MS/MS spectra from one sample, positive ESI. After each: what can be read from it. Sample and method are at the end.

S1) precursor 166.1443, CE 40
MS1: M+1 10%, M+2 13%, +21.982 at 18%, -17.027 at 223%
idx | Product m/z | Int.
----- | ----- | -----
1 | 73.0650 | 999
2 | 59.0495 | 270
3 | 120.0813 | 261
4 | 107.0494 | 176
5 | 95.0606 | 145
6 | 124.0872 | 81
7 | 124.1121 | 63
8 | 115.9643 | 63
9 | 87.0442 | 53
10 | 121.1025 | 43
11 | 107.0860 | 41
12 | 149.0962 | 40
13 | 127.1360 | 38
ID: C7H20NO3+; most likely C7H16O3 as [M+NH4]+. No structure assigned. Likely class: Organooxygen compounds. Confidence 0.93. Observed at 1285 s.
Assigned peaks: 59.0495 C3H7O+; 73.0650 C4H9O+ loss of C3H11NO2; 87.0442 C4H7O2+ loss of C3H13NO
Possible structures for C7H16O3 [M+NH4]+ (probability): 1-(1-methoxypropan-2-yloxy)propan-2-ol, COCC(C)OCC(C)O 0.14; 1-(2-methoxypropoxy)propan-2-ol, COC(C)COCC(C)O 0.04; 2-(1-methoxypropan-2-yloxy)propan-1-ol, COCC(C)OC(C)CO 0.04; 1-ethoxy-2-(2-methoxyethoxy)ethane, CCOCCOCCOC 0.03; none of these 0.75

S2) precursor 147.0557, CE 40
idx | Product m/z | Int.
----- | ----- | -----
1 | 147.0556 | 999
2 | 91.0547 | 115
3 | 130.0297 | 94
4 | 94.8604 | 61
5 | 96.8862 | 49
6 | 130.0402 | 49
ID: Ion formula C8H7N2O+; adduct and structure open. Confidence 0.93. Observed at 1285 s.
Assigned peaks: 91.0547 C7H7+ loss of CN2O; 147.0556 C8H7N2O+ (precursor)
Possible structures (probability): 3-imino-1-pyridin-3-ylprop-2-en-1-one, N=C=CC(=O)c1cccnc1 as [M+H]+ 0.28; 2-benzofuran-1,3-diimine, N=C1OC(=N)c2ccccc21 as [M+H]+ 0.13; phthalamide, NC(=O)c1ccccc1C(N)=O as [M+H-H2O]+ 0.07; none of these 0.52

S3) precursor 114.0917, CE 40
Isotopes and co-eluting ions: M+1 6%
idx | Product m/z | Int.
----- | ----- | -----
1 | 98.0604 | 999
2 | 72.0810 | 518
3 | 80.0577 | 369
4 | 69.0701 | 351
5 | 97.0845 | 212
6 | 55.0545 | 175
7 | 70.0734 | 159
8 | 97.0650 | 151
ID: C6H12NO+; most likely C6H11NO as [M+H]+. No structure assigned. Confidence 0.99. Observed at 1286 s.
Assigned peaks: 55.0545 C4H7+ loss of C2H5NO; 69.0701 C5H9+ loss of CH3NO; 72.0810 C4H10N+ loss of C2H2O; 97.0650 C6H9O+ loss of NH3; 98.0604 C5H8NO+ loss of CH4
Possible structures (probability): Caprolactam, OC1=NCCCCC1 as [M+H]+ 0.29; beta-Homovaline, CC(C)C(N)CC(=O)O as [M+H-H2O]+ 0.07; none of these 0.64

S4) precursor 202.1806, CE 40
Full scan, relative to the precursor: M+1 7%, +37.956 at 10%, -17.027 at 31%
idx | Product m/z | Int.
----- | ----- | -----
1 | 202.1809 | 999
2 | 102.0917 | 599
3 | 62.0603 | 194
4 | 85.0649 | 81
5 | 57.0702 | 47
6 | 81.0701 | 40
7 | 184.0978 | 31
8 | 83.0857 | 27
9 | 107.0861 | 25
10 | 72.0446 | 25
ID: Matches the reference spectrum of 4-Hydroxy-1-(2-hydroxyethyl)-2,2,6,6-tetramethylpiperidine. Formula C11H23NO2, ion [M+H]+, structure CC1(C)CC(O)CC(C)(C)N1CCO. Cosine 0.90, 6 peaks. Observed at 1286 s.
Assigned peaks: 57.0702 C4H9+; 62.0603 C2H8NO+; 81.0701 C6H9+; 83.0857 C6H11+; 85.0649 C5H9O+; 102.0917 C5H12NO+; 202.1809 C11H24NO2+ (precursor)

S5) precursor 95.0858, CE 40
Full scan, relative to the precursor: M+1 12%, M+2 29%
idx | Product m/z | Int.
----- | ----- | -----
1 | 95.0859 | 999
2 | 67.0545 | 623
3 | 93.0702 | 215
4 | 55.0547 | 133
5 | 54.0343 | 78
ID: Ion formula C7H11+; adduct and structure open. Confidence 0.99. Observed at 1286 s.
Assigned peaks: 55.0547 C4H7+ loss of C3H4; 67.0545 C5H7+ loss of C2H4; 95.0859 C7H11+ (precursor)

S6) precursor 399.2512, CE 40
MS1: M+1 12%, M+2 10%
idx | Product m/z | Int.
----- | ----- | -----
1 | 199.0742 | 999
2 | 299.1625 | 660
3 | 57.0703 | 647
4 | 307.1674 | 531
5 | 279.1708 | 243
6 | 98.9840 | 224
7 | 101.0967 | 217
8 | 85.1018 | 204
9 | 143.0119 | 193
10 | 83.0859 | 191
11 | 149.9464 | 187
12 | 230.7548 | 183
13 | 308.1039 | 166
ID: C18H39O7P, [M+H]+: Tri(butoxyethyl)phosphate or an isomer (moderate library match). CCCCOCCOP(=O)(OCCOCCCC)OCCOCCCC. (Organic acids and derivatives > Organic phosphoric acids and derivatives). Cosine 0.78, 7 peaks. Observed at 1287 s.
Assigned peaks: 57.0703 C4H9+; 83.0859 C6H11+; 98.9840 H4O4P+; 101.0967 C6H13O+; 199.0742 C6H16O5P+; 299.1625 C12H28O6P+

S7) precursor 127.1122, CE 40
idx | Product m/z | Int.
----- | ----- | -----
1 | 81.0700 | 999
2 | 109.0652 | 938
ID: Ion formula C8H15O+; adduct and structure open. Confidence 0.99. Observed at 1287 s.
Assigned peaks: 81.0700 C6H9+ loss of C2H6O

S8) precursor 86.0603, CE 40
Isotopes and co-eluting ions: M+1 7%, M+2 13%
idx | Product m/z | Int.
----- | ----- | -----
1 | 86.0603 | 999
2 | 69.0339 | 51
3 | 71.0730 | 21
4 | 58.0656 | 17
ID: Ion formula C4H8NO+; adduct and structure open. Possibly formed in the source. Confidence 1.00. Observed at 1288 s.
Assigned peaks: 58.0656 C3H8N+ loss of CO; 69.0339 C4H5O+ loss of NH3; 86.0603 C4H8NO+ (precursor)

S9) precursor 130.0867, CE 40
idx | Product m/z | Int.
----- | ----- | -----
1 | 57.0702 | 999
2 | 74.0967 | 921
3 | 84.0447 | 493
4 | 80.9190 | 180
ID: C6H12NO2+; most likely C6H11NO2 as [M+H]+. No structure assigned. Confidence 0.95. Observed at 1288 s.
Assigned peaks: 57.0702 C4H9+ loss of C2H3NO2; 74.0967 C4H12N+ loss of C2O2; 84.0447 C4H6NO+ loss of C2H6O
Possible structures for C6H11NO2 [M+H]+ (probability): Pipecolic acid, O=C(O)C1CCCCN1 0.38; N-(2-methylpropyl)-2-oxoacetamide, CC(C)CNC(=O)C=O 0.04; none of these 0.58

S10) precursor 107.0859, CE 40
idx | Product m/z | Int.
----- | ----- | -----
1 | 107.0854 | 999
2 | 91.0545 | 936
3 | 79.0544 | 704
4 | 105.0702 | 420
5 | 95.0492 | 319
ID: Ion formula C8H11+; adduct and structure open. Confidence 1.00. Observed at 1288 s.
Assigned peaks: 79.0544 C6H7+ loss of C2H4; 91.0545 C7H7+ loss of CH4; 107.0854 C8H11+ (precursor)
Possible structures for C8H12O [M+H-H2O]+ (probability): 2,5-dimethylcyclohexa-2,4-dien-1-ol, CC1=CC=C(C)C(O)C1 0.07; 1,5-dimethylcyclohexa-2,4-dien-1-ol, CC1=CC=CC(C)(O)C1 0.06; 1,4-dimethylcyclohexa-2,4-dien-1-ol, CC1=CCC(C)(O)C=C1 0.05; none of these 0.82

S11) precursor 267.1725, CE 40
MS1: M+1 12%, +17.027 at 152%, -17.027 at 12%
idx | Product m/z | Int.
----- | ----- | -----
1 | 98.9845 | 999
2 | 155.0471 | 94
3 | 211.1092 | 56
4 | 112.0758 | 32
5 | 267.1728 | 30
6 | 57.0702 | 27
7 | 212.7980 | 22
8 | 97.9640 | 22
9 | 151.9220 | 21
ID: Tributyl phosphate, CCCCOP(=O)(OCCCC)OCCCC; C12H27O4P, [M+H]+. No standard was run. Likely class: Organic phosphoric acids and derivatives. Confidence 0.91. Observed at 1288 s.
Assigned peaks: 98.9845 H4O4P+; 155.0471 C4H12O4P+; 211.1092 C8H20O4P+ (*OP(=O)(OCCCC)OCCCC); 267.1728 C12H28O4P+ (precursor)
Possible structures for C12H27O4P [M+H]+ (probability): Tributyl phosphate, CCCCOP(=O)(OCCCC)OCCCC 0.91; none of these 0.09

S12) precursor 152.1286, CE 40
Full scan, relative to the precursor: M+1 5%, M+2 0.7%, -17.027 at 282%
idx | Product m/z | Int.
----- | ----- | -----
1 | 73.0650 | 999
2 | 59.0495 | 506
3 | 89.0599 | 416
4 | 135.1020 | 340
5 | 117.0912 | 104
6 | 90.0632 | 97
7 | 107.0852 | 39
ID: C6H18NO3+; most likely C6H14O3 as [M+NH4]+. No structure assigned. Likely class: Organooxygen compounds. Confidence 0.97. Observed at 1288 s.
Assigned peaks: 59.0495 C3H7O+ loss of C3H11NO2; 73.0650 C4H9O+ loss of C2H9NO2; 89.0599 C4H9O2+ loss of C2H9NO; 117.0912 C6H13O2+ loss of H2O + NH3; 135.1020 C6H15O3+ loss of NH3
Possible structures for C6H14O3 [M+NH4]+ (probability): 2-(2-Ethoxyethoxy)ethanol, CCOCCOCCO 0.60; none of these 0.40

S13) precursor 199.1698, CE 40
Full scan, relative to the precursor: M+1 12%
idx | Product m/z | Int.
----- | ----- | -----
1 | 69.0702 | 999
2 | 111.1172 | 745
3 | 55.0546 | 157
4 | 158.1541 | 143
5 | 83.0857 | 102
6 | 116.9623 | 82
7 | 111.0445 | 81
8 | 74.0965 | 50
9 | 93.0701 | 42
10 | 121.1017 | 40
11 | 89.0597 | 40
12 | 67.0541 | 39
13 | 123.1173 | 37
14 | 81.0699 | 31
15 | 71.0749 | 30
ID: Ion formula C12H23O2+; adduct and structure open. Confidence 1.00. Observed at 1288 s.
Assigned peaks: 55.0546 C4H7+; 69.0702 C5H9+; 83.0857 C6H11+; 93.0701 C7H9+; 111.1172 C8H15+ loss of C4H8O2; 121.1017 C9H13+ loss of C3H10O2

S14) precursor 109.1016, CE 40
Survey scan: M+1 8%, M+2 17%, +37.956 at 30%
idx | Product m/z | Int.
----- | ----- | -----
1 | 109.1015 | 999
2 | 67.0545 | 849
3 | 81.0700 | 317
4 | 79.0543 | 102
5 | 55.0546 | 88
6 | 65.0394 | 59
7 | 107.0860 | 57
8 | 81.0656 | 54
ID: Ion formula C8H13+; adduct and structure open. Confidence 1.00. Observed at 1289 s.
Assigned peaks: 55.0546 C4H7+ loss of C4H6; 65.0394 C5H5+ loss of C3H8; 67.0545 C5H7+ loss of C3H6; 79.0543 C6H7+ loss of C2H6; 81.0700 C6H9+ loss of C2H4; 109.1015 C8H13+ (precursor)

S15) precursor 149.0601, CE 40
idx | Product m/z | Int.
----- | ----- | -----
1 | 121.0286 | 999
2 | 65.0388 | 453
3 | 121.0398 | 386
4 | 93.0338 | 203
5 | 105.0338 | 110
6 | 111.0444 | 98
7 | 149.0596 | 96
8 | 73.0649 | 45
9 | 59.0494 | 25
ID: Ion formula C9H9O2+; adduct and structure open. Confidence 1.00. Observed at 1289 s.
Assigned peaks: 65.0388 C5H5+ loss of C4H4O2; 93.0338 C6H5O+ loss of C3H4O; 105.0338 C7H5O+ loss of C2H4O; 111.0444 C6H7O2+ loss of C3H2; 121.0286 C7H5O2+ loss of C2H4; 149.0596 C9H9O2+ (precursor)
Possible structures for C9H10O3 [M+H-H2O]+ (probability): Ethyl salicylate, CCOC(=O)c1ccccc1O 0.23; 2-Ethoxybenzoic acid, CCOc1ccccc1C(=O)O 0.03; none of these 0.74

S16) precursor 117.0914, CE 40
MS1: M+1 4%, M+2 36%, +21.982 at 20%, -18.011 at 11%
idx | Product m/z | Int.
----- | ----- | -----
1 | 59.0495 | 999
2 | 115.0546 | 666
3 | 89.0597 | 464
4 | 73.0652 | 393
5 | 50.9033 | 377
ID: Ion formula C6H13O2+; adduct and structure open. Possibly formed in the source. Confidence 0.98. Observed at 1289 s.
Assigned peaks: 59.0495 C3H7O+ loss of C3H6O; 73.0652 C4H9O+ loss of C2H4O; 89.0597 C4H9O2+ loss of C2H4

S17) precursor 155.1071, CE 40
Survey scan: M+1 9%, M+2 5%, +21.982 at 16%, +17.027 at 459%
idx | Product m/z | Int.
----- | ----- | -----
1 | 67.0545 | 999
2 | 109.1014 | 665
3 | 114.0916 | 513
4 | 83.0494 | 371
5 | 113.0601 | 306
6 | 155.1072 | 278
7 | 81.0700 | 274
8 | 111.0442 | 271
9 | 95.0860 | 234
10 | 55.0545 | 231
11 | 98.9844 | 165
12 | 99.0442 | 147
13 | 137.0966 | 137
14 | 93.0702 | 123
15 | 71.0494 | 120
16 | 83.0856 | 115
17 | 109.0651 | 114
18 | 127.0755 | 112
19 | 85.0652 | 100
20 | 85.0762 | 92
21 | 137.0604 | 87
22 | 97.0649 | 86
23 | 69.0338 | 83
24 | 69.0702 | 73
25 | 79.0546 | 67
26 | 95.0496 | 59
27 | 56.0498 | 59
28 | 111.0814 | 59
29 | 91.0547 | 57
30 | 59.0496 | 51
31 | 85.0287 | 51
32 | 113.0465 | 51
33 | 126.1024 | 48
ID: Ion formula C9H15O2+; adduct and structure open. Confidence 1.00. Observed at 1290 s.
Assigned peaks: 55.0545 C4H7+; 59.0496 C3H7O+ loss of C6H8O; 67.0545 C5H7+ loss of C4H8O2; 69.0338 C4H5O+ loss of C5H10O; 69.0702 C5H9+ loss of C4H6O2; 71.0494 C4H7O+ loss of C5H8O; 79.0546 C6H7+ loss of C3H8O2; 81.0700 C6H9+ loss of C3H6O2; 83.0494 C5H7O+ loss of C4H8O; 83.0856 C6H11+ loss of C3H4O2; 85.0287 C4H5O2+ loss of C5H10; 85.0652 C5H9O+ loss of C4H6O; 91.0547 C7H7+ loss of C2H8O2; 93.0702 C7H9+ loss of C2H6O2; 95.0496 C6H7O+ loss of C3H8O; 95.0860 C7H11+ loss of C2H4O2; 97.0649 C6H9O+ loss of C3H6O; 99.0442 C5H7O2+ loss of C4H8; 109.0651 C7H9O+ loss of C2H6O; 109.1014 C8H13+ loss of CH2O2; 111.0442 C6H7O2+ loss of C3H8; 111.0814 C7H11O+ loss of C2H4O; 113.0601 C6H9O2+ loss of C3H6; 127.0755 C7H11O2+ loss of C2H4; 137.0966 C9H13O+ loss of H2O; 155.1072 C9H15O2+ (precursor)

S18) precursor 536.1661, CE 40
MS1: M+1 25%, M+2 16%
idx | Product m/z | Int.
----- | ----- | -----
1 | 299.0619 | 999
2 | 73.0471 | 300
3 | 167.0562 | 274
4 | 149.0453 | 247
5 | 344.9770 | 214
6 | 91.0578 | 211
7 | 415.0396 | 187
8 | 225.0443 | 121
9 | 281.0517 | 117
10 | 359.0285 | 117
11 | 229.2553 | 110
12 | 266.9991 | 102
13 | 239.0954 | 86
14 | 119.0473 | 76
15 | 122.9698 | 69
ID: Unknown. Observed at 1290 s.

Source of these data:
Instrument: Thermo Q Exactive HF-X Orbitrap
Method: positive ion data-dependent MS/MS
Run type: pooled QC
Sample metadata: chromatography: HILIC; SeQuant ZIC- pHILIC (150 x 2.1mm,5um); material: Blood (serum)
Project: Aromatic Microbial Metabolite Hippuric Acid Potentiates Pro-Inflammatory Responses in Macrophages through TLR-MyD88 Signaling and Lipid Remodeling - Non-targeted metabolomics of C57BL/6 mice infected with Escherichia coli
